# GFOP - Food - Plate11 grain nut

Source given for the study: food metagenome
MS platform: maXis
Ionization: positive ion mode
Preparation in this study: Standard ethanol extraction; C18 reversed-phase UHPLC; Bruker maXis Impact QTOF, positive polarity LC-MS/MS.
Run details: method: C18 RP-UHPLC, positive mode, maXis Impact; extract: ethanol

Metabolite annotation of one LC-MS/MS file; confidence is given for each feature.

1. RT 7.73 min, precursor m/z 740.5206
mz:95.0864 int:7 C7H11+
mz:109.1011 int:5 C8H13+
mz:121.0973 int:3
mz:133.1048 int:3
mz:135.1152 int:3
mz:147.1187 int:4
mz:184.0739 int:12 C5H15NO4P+
mz:263.2354 int:7
mz:264.2475 int:3
mz:306.2825 int:9
mz:335.2617 int:4
mz:337.2140 int:3
mz:337.2718 int:6
mz:502.3349 int:3
mz:573.4890 int:23 C37H65O4+
mz:597.4802 int:4
mz:598.5023 int:4
mz:599.5053 int:100 C39H67O4+
mz:600.5064 int:55
mz:601.5157 int:11
mz:737.5063 int:35
mz:738.4885 int:13
Interpretation: The ion is C41H75NO8P+. Class: Glycerophospholipids.

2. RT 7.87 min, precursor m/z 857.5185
mz:123.1153 int:2
mz:135.1163 int:2
mz:137.1348 int:2
mz:262.0521 int:5
mz:263.2390 int:6
mz:265.2547 int:6
mz:283.0198 int:100 C6H13NaO9P+
mz:284.0247 int:8
mz:285.0224 int:2
mz:337.2774 int:3
mz:339.2913 int:3
mz:502.3304 int:4
mz:575.5030 int:24
mz:576.5072 int:16
mz:577.5093 int:4
mz:597.4886 int:6 C39H65O4+
mz:598.4847 int:3
mz:599.5104 int:7
mz:600.5082 int:4
mz:601.5207 int:74 C39H69O4+
mz:602.5234 int:20
mz:857.5145 int:31 precursor
Interpretation: C43H79NaO13P+; most likely C43H79O13P as [M+Na]+. No structure assigned. Class: Glycerophospholipids.

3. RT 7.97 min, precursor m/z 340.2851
mz:81.0701 int:8 C6H9+
mz:83.0857 int:8 C6H11+
mz:95.0872 int:8
mz:109.1015 int:15 C8H13+
mz:119.0856 int:6 C9H11+
mz:123.1185 int:7
mz:133.1011 int:11 C10H13+
mz:137.0961 int:8 C9H13O+
mz:142.1589 int:43 C9H20N+
mz:143.1646 int:7
mz:147.1171 int:11 C11H15+
mz:154.1229 int:22 C9H16NO+
mz:161.1360 int:6
mz:172.1339 int:13 C9H18NO2+
mz:245.2243 int:6
mz:263.2339 int:15
mz:280.2638 int:68 C18H34NO+ (C2H4O2 lost)
mz:281.2660 int:12
mz:298.2741 int:100 C18H36NO2+ (C2H2O lost)
mz:299.2748 int:16
mz:322.2741 int:11 C20H36NO2+ (H2O lost)
mz:340.2861 int:58 precursor
Interpretation: The ion is C20H38NO3+.

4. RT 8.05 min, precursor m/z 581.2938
mz:211.0962 int:2 C11H15O4+
mz:215.1828 int:2
mz:275.0883 int:3 C13H16NaO5+
mz:317.1429 int:2
mz:335.1469 int:4 C16H24NaO6+
mz:337.2073 int:2
mz:355.1757 int:3 C18H27O7+
mz:377.1586 int:5 C18H26NaO7+
mz:397.2262 int:3
mz:419.2049 int:3 C21H32NaO7+
mz:479.2253 int:29 C23H36NaO9+
mz:480.2287 int:8
mz:499.2877 int:3 C24H44NaO9+ (C4H2O2 lost)
mz:502.3275 int:4
mz:521.2729 int:12 C26H42NaO9+ (C2H4O2 lost)
mz:522.2769 int:6
mz:579.3451 int:2
mz:581.2927 int:100 precursor
Interpretation: The ion is C28H46NaO11+.

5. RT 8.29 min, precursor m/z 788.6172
mz:124.9997 int:2
mz:184.0735 int:100 C5H15NO4P+
mz:185.0763 int:23
mz:186.0775 int:15
mz:784.5703 int:3
mz:785.5773 int:8
mz:788.6172 int:3 precursor
Interpretation: Level 3: PC 36:1 | C44H86NO8P | [M+H]+. Sum composition; the individual chains are not resolved.
